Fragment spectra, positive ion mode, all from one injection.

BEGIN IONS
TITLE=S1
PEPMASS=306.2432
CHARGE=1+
94.0653 2 C6H8N+
120.9960 1
138.0553 35 C7H8NO2+ (C12H24 lost)
139.0572 5
194.0371 1
223.1172 1
287.2400 1
306.2421 100 precursor
END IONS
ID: Composition C19H32NO2+; not identified further. Confidence 0.94. Eluted at 462 s.

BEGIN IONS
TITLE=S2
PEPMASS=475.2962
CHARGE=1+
182.1230 5
183.0166 5
251.0479 80
252.0500 16
253.0507 8
278.0203 5
291.0687 8
292.0711 5
307.1106 84 C16H20O4P+ (C12H24 lost)
309.2842 8
347.1394 6 C19H24O4P+ (C9H20 lost)
363.1728 73 C20H28O4P+ (C8H16 lost)
363.2155 5
364.1738 19
398.2329 6
403.1958 6
404.2008 11
419.2336 100 C24H36O4P+ (C4H8 lost)
420.2316 24
459.2639 17 C27H40O4P+ (CH4 lost)
461.2679 8
475.2960 78 precursor
END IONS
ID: Ion C28H44O4P+, likely [M+H]+ of C28H43O4P; structure open. Class: Organic phosphoric acids and derivatives. Confidence 0.92. Eluted at 461 s.
Candidates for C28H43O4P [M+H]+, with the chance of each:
  bis(2,4-ditert-butylphenyl) hydrogen phosphate, CC(C)(C)c1ccc(OP(=O)(O)Oc2ccc(C(C)(C)C)cc2C(C)(C)C)c(C(C)(C)C)c1, p=46%
  something else, p=54%

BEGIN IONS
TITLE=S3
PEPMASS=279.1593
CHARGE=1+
149.0233 100 C8H5O3+ (C8H18O lost)
150.0262 11
167.0351 4
205.0857 19 C12H13O3+ (C4H10O lost)
206.0940 3
223.0943 3
279.1603 4 precursor
END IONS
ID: Composition C16H23O4+; not identified further. Class: Benzene and substituted derivatives. Confidence 1.00. Eluted at 369 s.

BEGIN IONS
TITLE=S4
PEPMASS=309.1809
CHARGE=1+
93.0697 2 C7H9+
111.1174 2 C8H15+ (C8H10N2O4 lost)
120.0812 34 C8H10N+ (C8H15NO4 lost)
120.1028 1 C5H14NO2+ (C11H11NO2 lost)
121.0834 4
144.1023 4 C7H14NO2+ (C9H11NO2 lost)
145.1028 1
171.0144 2
172.0923 1
181.0569 1
208.0960 1 C11H14NO3+ (C5H11NO lost)
219.0756 2
261.0778 1
269.2851 5
290.0620 1
291.0977 1
291.2050 1
291.2503 2
292.1476 1
293.2136 1
307.2075 4
309.1799 100 precursor
END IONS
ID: Ion C16H25N2O4+, likely [M+H]+ of C16H24N2O4; structure open. Class: Carboxylic acids and derivatives. Confidence 0.97. Eluted at 175 s.
Candidates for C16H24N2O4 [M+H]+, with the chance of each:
  Bestatin, CC(C)CC(NC(=O)C(O)C(N)Cc1ccccc1)C(=O)O, p=24%
  something else, p=76%

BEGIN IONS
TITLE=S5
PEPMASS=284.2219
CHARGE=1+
85.1021 10 C6H13+ (C10H17NO3 lost)
91.0553 5 C7H7+ (C9H23NO3 lost)
99.0996 4
105.0700 11 C8H9+ (C8H21NO3 lost)
107.0847 14 C8H11+ (C8H19NO3 lost)
108.0893 14
132.9371 4
139.1109 5 C9H15O+ (C7H15NO2 lost)
147.0760 5
160.9757 5
185.8952 5
189.1641 21 C14H21+ (C2H9NO3 lost)
190.1656 7
207.1735 99 C14H23O+ (C2H7NO2 lost)
208.1784 12
235.1684 100 C15H23O2+ (CH7NO lost)
236.1735 24
253.1769 10
261.0416 4
267.1957 26 C16H27O3+ (NH3 lost)
267.2714 5
268.2050 5
END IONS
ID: Composition C16H30NO3+; not identified further. Confidence 0.91. Eluted at 354 s.

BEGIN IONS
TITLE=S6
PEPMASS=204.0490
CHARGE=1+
77.0042 1
101.0604 1
104.0615 5 C8H8+•
120.0568 1
129.0794 1
145.9281 3
174.1196 1
175.1138 2
176.0143 1
184.9660 1
186.9610 2
187.0227 52 C8H8FO2S+ (NH3 lost)
188.0261 3
188.0520 1
202.1049 1
204.0482 100 precursor
END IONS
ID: Composition C8H11FNO2S+; not identified further. Confidence 0.96. Eluted at 110 s.

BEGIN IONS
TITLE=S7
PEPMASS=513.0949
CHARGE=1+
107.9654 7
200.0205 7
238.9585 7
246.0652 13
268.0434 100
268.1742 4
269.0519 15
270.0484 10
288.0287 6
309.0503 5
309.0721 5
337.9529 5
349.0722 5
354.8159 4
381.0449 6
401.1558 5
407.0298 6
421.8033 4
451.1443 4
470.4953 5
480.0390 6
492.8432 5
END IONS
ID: Composition C20H24F2N2NaO6S2+; not identified further. Another ion of the same compound would help confirm this. Confidence 0.93. Eluted at 213 s.

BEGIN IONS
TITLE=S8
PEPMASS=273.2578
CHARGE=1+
95.0852 3 C7H11+ (C13H22 lost)
107.0856 3 C8H11+ (C12H22 lost)
109.1024 7
121.1084 2
123.1161 5 C9H15+ (C11H18 lost)
125.1265 2
127.1462 3
135.1305 2
149.1329 14 C11H17+ (C9H16 lost)
162.1280 2
163.1481 32 C12H19+ (C8H14 lost)
164.1548 6
169.1957 2 C12H25+ (C8H8 lost)
177.1661 6
178.1670 2
189.1621 2
191.1792 8 C14H23+ (C6H10 lost)
192.1787 2
203.1805 8 C15H23+ (C5H10 lost)
217.1966 4
231.2211 2
273.2571 100 precursor
END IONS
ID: Composition C20H33+; not identified further. Confidence 1.00. Eluted at 443 s.

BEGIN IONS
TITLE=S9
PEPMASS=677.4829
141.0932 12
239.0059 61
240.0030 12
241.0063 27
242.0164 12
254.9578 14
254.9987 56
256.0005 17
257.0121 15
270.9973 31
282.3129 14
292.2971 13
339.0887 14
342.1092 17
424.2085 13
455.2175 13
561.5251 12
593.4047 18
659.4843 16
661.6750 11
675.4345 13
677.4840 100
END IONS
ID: Not annotated. Eluted at 533 s.

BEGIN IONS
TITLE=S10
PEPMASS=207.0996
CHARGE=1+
81.9353 4
140.0079 5
141.9771 4
148.0616 3
165.9337 4
170.1237 6
177.0883 100 C7H9N6+ (CH2O lost)
178.0926 12
184.9652 3
188.1381 4
190.0599 3
END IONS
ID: Composition C8H11N6O+; not identified further. Possibly formed in the source. Confidence 0.95. Eluted at 234 s.

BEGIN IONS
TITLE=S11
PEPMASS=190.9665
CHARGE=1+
105.9545 2
110.9970 3
114.9939 1
129.0118 3
131.9578 1
139.0055 7
146.9758 3 C6H5Cl2+ (CO2 lost)
149.9518 2
149.9805 1
150.9370 1
167.0565 1
172.0345 1
172.9543 42 C7H3Cl2O+ (H2O lost)
173.9568 6
174.9550 3
174.9740 2
190.9668 100 precursor
END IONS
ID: Ion C7H5Cl2O2+, likely [M+H]+ of C7H4Cl2O2; structure open. Class: Benzene and substituted derivatives. Confidence 0.97. Eluted at 235 s.
Candidates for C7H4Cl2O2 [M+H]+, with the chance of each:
  2,4-Dichlorobenzoic acid, O=C(O)c1ccc(Cl)cc1Cl, p=31%
  2,6-dichlorobenzoic acid, O=C(O)c1c(Cl)cccc1Cl, p=12%
  2,5-dichlorobenzoic acid, O=C(O)c1cc(Cl)ccc1Cl, p=5%
  something else, p=52%

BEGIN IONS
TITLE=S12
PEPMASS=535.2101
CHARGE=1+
279.0991 100 C16H16NaO3+
280.1023 15
320.1249 13
321.1227 2
END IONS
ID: Composition C32H32NaO6+; not identified further. Confidence 0.96. Eluted at 309 s.

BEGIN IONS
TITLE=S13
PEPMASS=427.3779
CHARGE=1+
113.1371 4
139.1107 5 C9H15O+
185.1163 22 C10H17O3+
203.1277 100 C10H19O4+
204.1309 7
315.2543 16 C18H35O4+ (C8H16 lost)
411.4007 2
427.3798 3 precursor
END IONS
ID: Composition C26H51O4+; not identified further. Class: Fatty Acyls. Confidence 0.97. Eluted at 534 s.
Candidates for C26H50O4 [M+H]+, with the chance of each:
  Dioctyl sebacate, CCCCCCCCOC(=O)CCCCCCCCC(=O)OCCCCCCCC, p=30%
  bis (2ethylhexyl) sebacate, CCCCC(CC)COC(=O)CCCCCCCCC(=O)OCC(CC)CCCC, p=10%
  something else, p=60%

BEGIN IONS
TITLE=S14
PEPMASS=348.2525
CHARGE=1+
143.1075 2
180.0651 79 C9H10NO3+ (C12H24 lost)
181.0688 8
346.3451 15
348.2523 100 precursor
END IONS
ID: Composition C21H34NO3+; not identified further. Confidence 0.94. Eluted at 458 s.

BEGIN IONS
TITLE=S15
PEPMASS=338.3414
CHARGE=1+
86.0195 1
97.1038 2
111.1166 3 C8H15+
122.1025 1
123.1173 1 C9H15+
125.0964 2 C8H13O+
125.1294 2
140.1502 1
153.1283 1 C10H17O+ (C12H27N lost)
170.1554 2
184.1632 1
195.1761 2
198.1856 1 C12H24NO+ (C10H20 lost)
219.2126 2
254.2489 1 C16H32NO+ (C6H12 lost)
282.2747 2
296.3428 2
303.3052 4 C22H39+ (H2O + NH3 lost)
304.2955 1
321.3159 15 C22H41O+ (NH3 lost)
322.3170 4
338.3409 100 precursor
END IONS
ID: Composition C22H44NO+; not identified further. Confidence 0.99. Eluted at 530 s.

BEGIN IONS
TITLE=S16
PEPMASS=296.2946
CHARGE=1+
197.1428 22
246.0338 14
254.2833 46 C17H36N+ (C2H2O lost)
294.2550 4
296.2953 100 precursor
END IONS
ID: Composition C19H38NO+; not identified further. Confidence 0.90. Eluted at 570 s.

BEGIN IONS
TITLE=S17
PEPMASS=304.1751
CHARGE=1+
87.0448 4
99.0431 15 C5H7O2+
111.1150 3
111.1322 3
113.0602 100 C6H9O2+ (C8H17NO4 lost)
113.0841 7
114.0627 13
115.0664 3
141.0867 3
157.0865 3
166.0320 3
175.0993 3
176.1027 3
177.1006 2
181.8550 2
215.1304 3
245.0798 2
257.9467 3
258.9810 3
271.2054 2
285.1750 3
287.1501 7 C14H23O6+ (NH3 lost)
END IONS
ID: Ion C14H26NO6+, likely [M+NH4]+ of C14H22O6; structure open. Confidence 0.91. Eluted at 268 s.
Candidates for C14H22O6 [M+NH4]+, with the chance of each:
  C=C(C)C(=O)OCCOCCOCCOC(=O)C(=C)C, p=50%
  CC=CC(=O)OCCOCCOCCOC(=O)C=CC, p=4%
  something else, p=46%

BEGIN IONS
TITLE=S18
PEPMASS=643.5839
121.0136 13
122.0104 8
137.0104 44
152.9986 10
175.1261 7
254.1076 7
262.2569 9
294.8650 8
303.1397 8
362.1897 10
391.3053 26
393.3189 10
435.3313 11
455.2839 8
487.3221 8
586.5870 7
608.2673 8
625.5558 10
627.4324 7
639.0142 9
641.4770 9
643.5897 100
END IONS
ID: Unknown. Eluted at 418 s.

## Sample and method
Organism: Homo sapiens
Instrument: maXis
Study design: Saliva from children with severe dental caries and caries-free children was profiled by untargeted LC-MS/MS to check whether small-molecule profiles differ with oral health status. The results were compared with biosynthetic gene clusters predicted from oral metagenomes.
Run details: extract: methanol-water (4:1); material: saliva; method: C18 reverse phase, ESI positive, maXis
Study: Children Saliva
